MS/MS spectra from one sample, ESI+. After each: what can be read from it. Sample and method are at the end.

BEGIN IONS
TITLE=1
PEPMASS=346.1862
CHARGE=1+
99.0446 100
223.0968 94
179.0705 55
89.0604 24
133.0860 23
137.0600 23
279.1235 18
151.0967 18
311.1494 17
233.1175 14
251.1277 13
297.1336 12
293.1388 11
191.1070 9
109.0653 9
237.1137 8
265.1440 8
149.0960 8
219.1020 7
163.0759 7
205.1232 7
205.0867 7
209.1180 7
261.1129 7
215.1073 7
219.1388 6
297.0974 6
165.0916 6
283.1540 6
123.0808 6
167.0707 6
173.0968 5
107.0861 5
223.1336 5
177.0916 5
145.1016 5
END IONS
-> C16H28NO7+; most likely C16H24O7 as [M+NH4]+. No structure assigned. Estimated probability 0.93. Observed at 248 s.
Peak assignments: 89.0604 C4H9O2+ | 99.0446 C5H7O2+ | 107.0861 C8H11+ | 109.0653 C7H9O+ | 123.0808 C8H11O+ | 133.0860 C6H13O3+ | 137.0600 C8H9O2+ | 145.1016 C11H13+ | 149.0960 C10H13O+ | 151.0967 C6H15O4+ | 163.0759 C10H11O2+ | 165.0916 C10H13O2+ | 167.0707 C9H11O3+ | 173.0968 C12H13O+ | 177.0916 C11H13O2+ | 179.0705 C10H11O3+ | 205.1232 C13H17O2+ | 209.1180 C12H17O3+ | 215.1073 C14H15O2+ | 219.1020 C13H15O3+ | 219.1388 C14H19O2+ | 223.1336 C13H19O3+ | 233.1175 C14H17O3+ | 237.1137 C13H17O4+ | 251.1277 C14H19O4+ (C2H9NO3 lost) | 261.1129 C15H17O4+ (CH11NO3 lost) | 265.1440 C15H21O4+ (CH7NO3 lost) | 279.1235 C15H19O5+ (CH9NO2 lost) | 283.1540 C15H23O5+ (CH5NO2 lost) | 293.1388 C16H21O5+ (2 H2O + NH3 lost) | 297.1336 C15H21O6+ (CH7NO lost) | 311.1494 C16H23O6+ (H2O + NH3 lost)
Structure candidates for C16H24O7 [M+NH4]+, most likely first: 0.13 COc1ccc(OCCC(=O)OCCOCCOCCO)cc1 (in silico) | 0.87 something else

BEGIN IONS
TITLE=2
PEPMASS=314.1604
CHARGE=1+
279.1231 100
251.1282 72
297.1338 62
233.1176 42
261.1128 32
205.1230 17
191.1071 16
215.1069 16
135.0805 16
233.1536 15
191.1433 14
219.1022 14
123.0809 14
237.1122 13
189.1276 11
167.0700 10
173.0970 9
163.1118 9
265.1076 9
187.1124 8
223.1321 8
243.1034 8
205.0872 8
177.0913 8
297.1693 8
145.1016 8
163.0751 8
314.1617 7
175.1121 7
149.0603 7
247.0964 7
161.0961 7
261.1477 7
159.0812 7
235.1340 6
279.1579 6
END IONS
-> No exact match. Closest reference: Ambrosic acid, C=C(C(=O)O)C1CC2(C)C(=O)CCC23OC1CC3C ([M+NH4]+ 282.1700), shifted by +31.9898 (+O2). Ion C15H24NO6+, neutral C15H20O6. The link is tentative. Observed at 228 s.
Peak assignments: 123.0809 C8H11O+ | 145.1016 C11H13+ | 159.0812 C11H11O+ | 161.0961 C11H13O+ | 173.0970 C12H13O+ | 175.1121 C12H15O+ | 177.0913 C11H13O2+ | 187.1124 C13H15O+ | 191.1071 C12H15O2+ | 191.1433 C13H19O+ | 205.0872 C12H13O3+ | 205.1230 C13H17O2+ | 215.1069 C14H15O2+ (CH9NO4 lost) | 219.1022 C13H15O3+ (C2H9NO3 lost) | 233.1176 C14H17O3+ (CH7NO3 lost) | 243.1034 C15H15O3+ (H9NO3 lost) | 251.1282 C14H19O4+ (CH5NO2 lost) | 261.1128 C15H17O4+ (2 H2O + NH3 lost) | 279.1231 C15H19O5+ (H2O + NH3 lost) | 297.1338 C15H21O6+ (NH3 lost) | 314.1617 C15H24NO6+ precursor

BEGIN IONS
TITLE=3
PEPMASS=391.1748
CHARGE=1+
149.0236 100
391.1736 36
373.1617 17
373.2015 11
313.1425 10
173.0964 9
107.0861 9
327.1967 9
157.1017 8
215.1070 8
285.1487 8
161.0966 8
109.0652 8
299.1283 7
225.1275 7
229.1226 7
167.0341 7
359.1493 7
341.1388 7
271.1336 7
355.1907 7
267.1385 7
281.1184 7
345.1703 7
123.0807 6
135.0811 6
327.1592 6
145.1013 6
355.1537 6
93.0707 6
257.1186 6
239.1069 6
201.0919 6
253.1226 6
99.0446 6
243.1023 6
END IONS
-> C21H27O7+; most likely C21H26O7 as [M+H]+. No structure assigned. Estimated probability 0.76. Observed at 258 s.
Peak assignments: 93.0707 C7H9+ | 99.0446 C5H7O2+ | 107.0861 C8H11+ | 109.0652 C7H9O+ | 123.0807 C8H11O+ | 135.0811 C9H11O+ | 145.1013 C11H13+ | 149.0236 C8H5O3+ | 157.1017 C12H13+ | 161.0966 C11H13O+ | 167.0341 C8H7O4+ | 173.0964 C12H13O+ | 201.0919 C13H13O2+ | 215.1070 C14H15O2+ | 225.1275 C16H17O+ | 229.1226 C15H17O2+ | 239.1069 C16H15O2+ | 243.1023 C15H15O3+ | 253.1226 C17H17O2+ | 257.1186 C16H17O3+ | 267.1385 C18H19O2+ | 271.1336 C17H19O3+ | 281.1184 C18H17O3+ | 285.1487 C18H21O3+ | 299.1283 C18H19O4+ (C3H8O3 lost) | 327.1592 C20H23O4+ (CH2O2 + H2O lost) | 341.1388 C20H21O5+ (CH6O2 lost) | 345.1703 C20H25O5+ (CH2O2 lost) | 359.1493 C20H23O6+ (CH4O lost) | 391.1736 C21H27O7+ precursor

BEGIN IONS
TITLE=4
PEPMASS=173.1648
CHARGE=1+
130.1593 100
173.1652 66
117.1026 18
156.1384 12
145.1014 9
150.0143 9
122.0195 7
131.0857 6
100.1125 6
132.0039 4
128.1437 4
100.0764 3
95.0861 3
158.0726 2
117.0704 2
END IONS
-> C9H21N2O+; most likely C9H20N2O as [M+H]+. No structure assigned. Class: Organic carbonic acids and derivatives. Estimated probability 0.96. Observed at 262 s.
Peak assignments: 100.1125 C6H14N+ (C3H7NO lost) | 117.1026 C5H13N2O+ (C4H8 lost) | 130.1593 C8H20N+ (HNCO lost) | 156.1384 C9H18NO+ (NH3 lost) | 173.1652 C9H21N2O+ precursor
Structure candidates for C9H20N2O [M+H]+, most likely first: 0.46 1,1-dibutylurea, CCCCN(CCCC)C(N)=O | 0.54 something else

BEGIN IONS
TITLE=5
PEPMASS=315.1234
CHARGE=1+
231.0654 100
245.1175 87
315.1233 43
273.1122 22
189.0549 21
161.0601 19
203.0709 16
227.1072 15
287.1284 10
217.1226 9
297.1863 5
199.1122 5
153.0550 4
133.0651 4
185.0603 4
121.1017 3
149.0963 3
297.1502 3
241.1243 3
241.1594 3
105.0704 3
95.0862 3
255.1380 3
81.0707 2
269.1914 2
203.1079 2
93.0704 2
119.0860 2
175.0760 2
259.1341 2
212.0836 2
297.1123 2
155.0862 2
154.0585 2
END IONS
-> Ion formula probably C18H19O5+. Estimated probability 0.65. Observed at 306 s.
Peak assignments: 133.0651 C9H9O+ | 153.0550 C8H9O3+ | 161.0601 C10H9O2+ | 189.0549 C11H9O3+ | 199.1122 C14H15O+ | 203.0709 C12H11O3+ | 217.1226 C14H17O2+ (C4H2O3 lost) | 227.1072 C15H15O2+ (C3H4O3 lost) | 231.0654 C13H11O4+ (C5H8O lost) | 245.1175 C15H17O3+ (C3H2O2 lost) | 273.1122 C16H17O4+ (C2H2O lost) | 287.1284 C17H19O4+ (CO lost) | 315.1233 C18H19O5+ precursor
Structure candidates for C18H18O5 [M+H]+, most likely first: 0.10 CCC(C)C(=O)C1=C2C3=COC(C)=CC3=CC(=O)C2(C)OC1=O | 0.90 something else

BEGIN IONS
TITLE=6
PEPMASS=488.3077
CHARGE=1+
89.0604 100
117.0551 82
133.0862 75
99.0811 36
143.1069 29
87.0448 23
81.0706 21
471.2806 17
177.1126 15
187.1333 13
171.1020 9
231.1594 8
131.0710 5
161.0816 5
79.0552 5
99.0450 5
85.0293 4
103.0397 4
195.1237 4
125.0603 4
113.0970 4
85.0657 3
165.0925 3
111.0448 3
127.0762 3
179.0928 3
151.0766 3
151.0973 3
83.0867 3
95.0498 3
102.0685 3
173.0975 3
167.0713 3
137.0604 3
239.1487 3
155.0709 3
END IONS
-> C21H46NO11+; most likely C21H42O11 as [M+NH4]+. No structure assigned. Estimated probability 0.97. Observed at 226 s.
Peak assignments: 79.0552 C6H7+ | 81.0706 C6H9+ | 85.0293 C4H5O2+ | 87.0448 C4H7O2+ | 89.0604 C4H9O2+ | 99.0450 C5H7O2+ | 99.0811 C6H11O+ | 103.0397 C4H7O3+ | 117.0551 C5H9O3+ | 131.0710 C6H11O3+ | 133.0862 C6H13O3+ | 143.1069 C8H15O2+ | 161.0816 C7H13O4+ | 171.1020 C9H15O3+ | 177.1126 C8H17O4+ | 187.1333 C10H19O3+ | 231.1594 C12H23O4+ | 471.2806 C21H43O11+ (NH3 lost)

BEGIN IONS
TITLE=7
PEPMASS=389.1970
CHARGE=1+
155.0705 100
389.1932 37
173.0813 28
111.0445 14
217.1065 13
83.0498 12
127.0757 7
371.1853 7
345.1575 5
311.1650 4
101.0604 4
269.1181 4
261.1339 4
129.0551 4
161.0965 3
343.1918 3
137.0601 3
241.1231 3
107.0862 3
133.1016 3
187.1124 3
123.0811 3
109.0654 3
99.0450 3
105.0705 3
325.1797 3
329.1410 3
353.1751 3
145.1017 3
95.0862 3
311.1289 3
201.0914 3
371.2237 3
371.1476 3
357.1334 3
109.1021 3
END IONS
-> Ion formula probably C22H29O6+. Estimated probability 0.79. Observed at 269 s.
Peak assignments: 83.0498 C5H7O+ | 111.0445 C6H7O2+ | 127.0757 C7H11O2+ | 155.0705 C8H11O3+ | 173.0813 C8H13O4+ | 311.1650 C20H23O3+ (C2H6O3 lost) | 371.1853 C22H27O5+ (H2O lost) | 389.1932 C22H29O6+ precursor

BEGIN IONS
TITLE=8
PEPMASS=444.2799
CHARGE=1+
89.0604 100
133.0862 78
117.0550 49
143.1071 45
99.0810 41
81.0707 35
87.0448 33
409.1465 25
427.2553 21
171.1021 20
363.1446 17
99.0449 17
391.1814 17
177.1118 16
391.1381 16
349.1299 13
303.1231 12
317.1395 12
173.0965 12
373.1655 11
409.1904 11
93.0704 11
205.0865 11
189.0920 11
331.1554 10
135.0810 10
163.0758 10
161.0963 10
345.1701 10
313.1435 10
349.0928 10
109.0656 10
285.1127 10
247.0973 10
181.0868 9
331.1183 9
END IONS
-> C19H42NO10+; most likely C19H38O10 as [M+NH4]+. No structure assigned. Estimated probability 0.93. Observed at 225 s.
Peak assignments: 81.0707 C6H9+ | 87.0448 C4H7O2+ | 89.0604 C4H9O2+ | 93.0704 C7H9+ | 99.0449 C5H7O2+ | 99.0810 C6H11O+ | 109.0656 C7H9O+ | 117.0550 C5H9O3+ | 133.0862 C6H13O3+ | 135.0810 C9H11O+ | 143.1071 C8H15O2+ | 161.0963 C11H13O+ | 163.0758 C10H11O2+ | 171.1021 C9H15O3+ | 173.0965 C12H13O+ | 181.0868 C10H13O3+ | 189.0920 C12H13O2+ | 205.0865 C12H13O3+ | 427.2553 C19H39O10+ (NH3 lost)

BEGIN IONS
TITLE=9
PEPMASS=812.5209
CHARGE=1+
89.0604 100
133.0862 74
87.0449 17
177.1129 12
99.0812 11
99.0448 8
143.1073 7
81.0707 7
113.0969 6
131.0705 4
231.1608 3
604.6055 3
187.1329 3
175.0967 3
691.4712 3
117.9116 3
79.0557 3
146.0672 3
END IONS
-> C36H78NO18+; most likely C36H74O18 as [M+NH4]+. No structure assigned. Class: Organooxygen compounds. Estimated probability 0.91. Observed at 226 s.
Peak assignments: 81.0707 C6H9+ | 87.0449 C4H7O2+ | 89.0604 C4H9O2+ | 99.0448 C5H7O2+ | 99.0812 C6H11O+ | 113.0969 C7H13O+ | 133.0862 C6H13O3+ | 143.1073 C8H15O2+ | 177.1129 C8H17O4+
Structure candidates for C36H74O18 [M+NH4]+, most likely first: 0.30 CCC(COCCOCCOCCOCCOCCO)(COCCOCCOCCOCCOCCO)COCCOCCOCCOCCOCCO | 0.05 CCC(COCCOCCOCCOCCO)(COCCOCCOCCOCCO)COCCOCCOCCOCCOCCOCCOCCO (in silico) | 0.04 CCC(CO)(COCCOCCOCCOCCOCCOCCOCCO)COCCOCCOCCOCCOCCOCCOCCOCCO (in silico) | 0.61 something else

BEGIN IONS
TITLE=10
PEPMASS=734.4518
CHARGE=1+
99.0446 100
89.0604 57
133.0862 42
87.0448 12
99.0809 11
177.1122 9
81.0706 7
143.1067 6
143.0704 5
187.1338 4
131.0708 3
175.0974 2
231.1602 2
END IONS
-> C33H68NO16+; most likely C33H64O16 as [M+NH4]+. No structure assigned. Estimated probability 0.97. Observed at 248 s.
Peak assignments: 81.0706 C6H9+ | 87.0448 C4H7O2+ | 89.0604 C4H9O2+ | 99.0446 C5H7O2+ | 99.0809 C6H11O+ | 133.0862 C6H13O3+ | 143.0704 C7H11O3+ | 143.1067 C8H15O2+ | 177.1122 C8H17O4+ | 187.1338 C10H19O3+

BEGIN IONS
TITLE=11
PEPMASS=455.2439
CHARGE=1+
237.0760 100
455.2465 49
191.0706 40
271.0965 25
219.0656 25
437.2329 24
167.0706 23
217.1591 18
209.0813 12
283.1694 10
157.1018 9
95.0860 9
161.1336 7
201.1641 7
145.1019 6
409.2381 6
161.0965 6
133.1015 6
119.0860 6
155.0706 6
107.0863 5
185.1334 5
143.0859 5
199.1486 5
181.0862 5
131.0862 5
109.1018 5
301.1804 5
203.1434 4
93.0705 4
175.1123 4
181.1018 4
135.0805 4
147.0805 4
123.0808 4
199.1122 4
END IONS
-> Precursor ion composition C27H35O6+; no structure assigned. Observed at 299 s.
Peak assignments: 93.0705 C7H9+ | 95.0860 C7H11+ | 107.0863 C8H11+ | 109.1018 C8H13+ | 119.0860 C9H11+ | 123.0808 C8H11O+ | 131.0862 C10H11+ | 133.1015 C10H13+ | 135.0805 C9H11O+ | 143.0859 C11H11+ | 145.1019 C11H13+ | 147.0805 C10H11O+ | 155.0706 C8H11O3+ | 157.1018 C12H13+ | 161.0965 C11H13O+ | 161.1336 C12H17+ | 167.0706 C9H11O3+ | 175.1123 C12H15O+ | 181.0862 C10H13O3+ | 181.1018 C14H13+ | 185.1334 C14H17+ | 191.0706 C11H11O3+ | 199.1486 C15H19+ | 201.1641 C15H21+ | 203.1434 C14H19O+ | 209.0813 C11H13O4+ | 217.1591 C15H21O+ | 219.0656 C12H11O4+ | 237.0760 C12H13O5+ | 271.0965 C16H15O4+ | 283.1694 C19H23O2+ | 301.1804 C19H25O3+ | 409.2381 C26H33O4+ (CH2O2 lost) | 437.2329 C27H33O5+ (H2O lost) | 455.2465 C27H35O6+ precursor

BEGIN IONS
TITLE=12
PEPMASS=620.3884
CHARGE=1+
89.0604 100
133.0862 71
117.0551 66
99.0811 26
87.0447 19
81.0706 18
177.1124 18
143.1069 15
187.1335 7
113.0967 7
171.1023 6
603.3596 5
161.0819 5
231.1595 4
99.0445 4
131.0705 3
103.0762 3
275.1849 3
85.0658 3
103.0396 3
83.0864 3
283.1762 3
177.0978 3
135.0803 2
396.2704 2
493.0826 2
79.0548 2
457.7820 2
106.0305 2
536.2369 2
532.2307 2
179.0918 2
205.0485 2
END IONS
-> C27H58NO14+; most likely C27H54O14 as [M+NH4]+. No structure assigned. Estimated probability 0.99. Observed at 233 s.
Peak assignments: 81.0706 C6H9+ | 87.0447 C4H7O2+ | 89.0604 C4H9O2+ | 99.0811 C6H11O+ | 113.0967 C7H13O+ | 117.0551 C5H9O3+ | 133.0862 C6H13O3+ | 143.1069 C8H15O2+ | 161.0819 C7H13O4+ | 171.1023 C9H15O3+ | 177.1124 C8H17O4+ | 187.1335 C10H19O3+ | 231.1595 C12H23O4+ | 603.3596 C27H55O14+ (NH3 lost)

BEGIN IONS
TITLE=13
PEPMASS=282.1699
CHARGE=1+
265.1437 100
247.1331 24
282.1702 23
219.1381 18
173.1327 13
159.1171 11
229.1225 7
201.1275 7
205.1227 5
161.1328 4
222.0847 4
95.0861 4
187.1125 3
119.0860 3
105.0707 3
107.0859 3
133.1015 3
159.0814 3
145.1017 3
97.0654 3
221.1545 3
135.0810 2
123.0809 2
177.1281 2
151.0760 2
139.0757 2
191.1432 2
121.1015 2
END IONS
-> C15H24NO4+; most likely C15H20O4 as [M+NH4]+. No structure assigned. Class: Prenol lipids. Estimated probability 0.93. Observed at 262 s.
Peak assignments: 159.1171 C12H15+ | 161.1328 C12H17+ | 173.1327 C13H17+ | 201.1275 C14H17O+ (CH7NO3 lost) | 205.1227 C13H17O2+ (C2H7NO2 lost) | 219.1381 C14H19O2+ (CH5NO2 lost) | 229.1225 C15H17O2+ (2 H2O + NH3 lost) | 247.1331 C15H19O3+ (H2O + NH3 lost) | 265.1437 C15H21O4+ (NH3 lost) | 282.1702 C15H24NO4+ precursor

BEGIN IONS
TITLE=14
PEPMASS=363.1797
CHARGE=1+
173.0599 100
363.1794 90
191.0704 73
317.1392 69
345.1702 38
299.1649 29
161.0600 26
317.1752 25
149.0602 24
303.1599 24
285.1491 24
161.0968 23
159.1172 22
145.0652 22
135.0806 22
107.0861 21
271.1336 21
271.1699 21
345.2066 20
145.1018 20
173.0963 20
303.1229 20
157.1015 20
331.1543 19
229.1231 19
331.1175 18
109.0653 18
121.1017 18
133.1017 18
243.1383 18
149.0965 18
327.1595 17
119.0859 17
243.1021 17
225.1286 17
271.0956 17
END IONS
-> Unknown. Observed at 284 s.

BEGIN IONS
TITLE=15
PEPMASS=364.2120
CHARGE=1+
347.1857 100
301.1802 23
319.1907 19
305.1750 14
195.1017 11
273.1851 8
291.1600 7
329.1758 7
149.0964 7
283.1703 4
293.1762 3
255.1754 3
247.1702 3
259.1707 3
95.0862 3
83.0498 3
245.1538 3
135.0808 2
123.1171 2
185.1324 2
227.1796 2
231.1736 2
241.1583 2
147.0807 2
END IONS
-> C20H30NO5+; most likely C20H26O5 as [M+NH4]+. No structure assigned. Estimated probability 0.87. Observed at 313 s.
Peak assignments: 149.0964 C10H13O+ | 195.1017 C11H15O3+ | 273.1851 C18H25O2+ (C2H5NO3 lost) | 283.1703 C19H23O2+ (CH7NO3 lost) | 291.1600 C17H23O4+ (C3H7NO lost) | 301.1802 C19H25O3+ (CH5NO2 lost) | 305.1750 C18H25O4+ (C2H5NO lost) | 319.1907 C19H27O4+ (CH3NO lost) | 329.1758 C20H25O4+ (H2O + NH3 lost) | 347.1857 C20H27O5+ (NH3 lost)

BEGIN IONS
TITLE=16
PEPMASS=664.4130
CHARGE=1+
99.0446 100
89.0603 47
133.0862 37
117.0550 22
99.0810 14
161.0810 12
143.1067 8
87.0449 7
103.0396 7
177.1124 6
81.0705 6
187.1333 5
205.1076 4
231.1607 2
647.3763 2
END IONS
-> C29H62NO15+; most likely C29H58O15 as [M+NH4]+. No structure assigned. Estimated probability 0.96. Observed at 223 s.
Peak assignments: 81.0705 C6H9+ | 87.0449 C4H7O2+ | 89.0603 C4H9O2+ | 99.0446 C5H7O2+ | 99.0810 C6H11O+ | 103.0396 C4H7O3+ | 117.0550 C5H9O3+ | 133.0862 C6H13O3+ | 143.1067 C8H15O2+ | 161.0810 C7H13O4+ | 177.1124 C8H17O4+ | 187.1333 C10H19O3+

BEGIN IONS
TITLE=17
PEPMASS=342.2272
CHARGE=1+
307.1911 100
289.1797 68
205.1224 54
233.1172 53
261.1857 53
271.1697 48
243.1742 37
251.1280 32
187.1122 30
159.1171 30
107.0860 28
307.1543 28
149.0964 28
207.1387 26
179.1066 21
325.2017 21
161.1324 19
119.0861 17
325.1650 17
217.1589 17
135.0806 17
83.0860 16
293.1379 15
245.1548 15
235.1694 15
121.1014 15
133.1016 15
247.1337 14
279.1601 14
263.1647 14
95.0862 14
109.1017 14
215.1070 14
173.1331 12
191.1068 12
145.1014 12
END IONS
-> C18H32NO5+; most likely C18H28O5 as [M+NH4]+. No structure assigned. Estimated probability 0.99. Observed at 277 s.
Peak assignments: 83.0860 C6H11+ | 95.0862 C7H11+ | 107.0860 C8H11+ | 109.1017 C8H13+ | 119.0861 C9H11+ | 121.1014 C9H13+ | 133.1016 C10H13+ | 135.0806 C9H11O+ | 145.1014 C11H13+ | 149.0964 C10H13O+ | 159.1171 C12H15+ | 161.1324 C12H17+ | 173.1331 C13H17+ | 179.1066 C11H15O2+ | 187.1122 C13H15O+ | 207.1387 C13H19O2+ | 217.1589 C15H21O+ | 235.1694 C15H23O2+ | 245.1548 C16H21O2+ (C2H11NO3 lost) | 247.1337 C15H19O3+ (C3H13NO2 lost) | 261.1857 C17H25O2+ (CH7NO3 lost) | 263.1647 C16H23O3+ (C2H9NO2 lost) | 271.1697 C18H23O2+ (H9NO3 lost) | 279.1601 C16H23O4+ (C2H9NO lost) | 307.1911 C18H27O4+ (H2O + NH3 lost) | 325.2017 C18H29O5+ (NH3 lost)

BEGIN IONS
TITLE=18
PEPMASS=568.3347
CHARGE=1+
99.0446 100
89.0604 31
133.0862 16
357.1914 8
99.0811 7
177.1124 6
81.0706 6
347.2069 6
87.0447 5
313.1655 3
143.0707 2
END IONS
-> C26H50NO12+; most likely C26H46O12 as [M+NH4]+. No structure assigned. Estimated probability 0.95. Observed at 281 s.
Peak assignments: 81.0706 C6H9+ | 87.0447 C4H7O2+ | 89.0604 C4H9O2+ | 99.0446 C5H7O2+ | 99.0811 C6H11O+ | 133.0862 C6H13O3+ | 177.1124 C8H17O4+ | 347.2069 C17H31O7+

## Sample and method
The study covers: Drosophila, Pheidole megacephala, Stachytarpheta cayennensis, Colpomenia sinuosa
MS platform: Q Exactive
Material: seawater dissolved organic matter
Method: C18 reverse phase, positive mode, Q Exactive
Latitude and longitude as deposited: 21.59 N, 157.95 W
Extract: methanol (100%)
Study: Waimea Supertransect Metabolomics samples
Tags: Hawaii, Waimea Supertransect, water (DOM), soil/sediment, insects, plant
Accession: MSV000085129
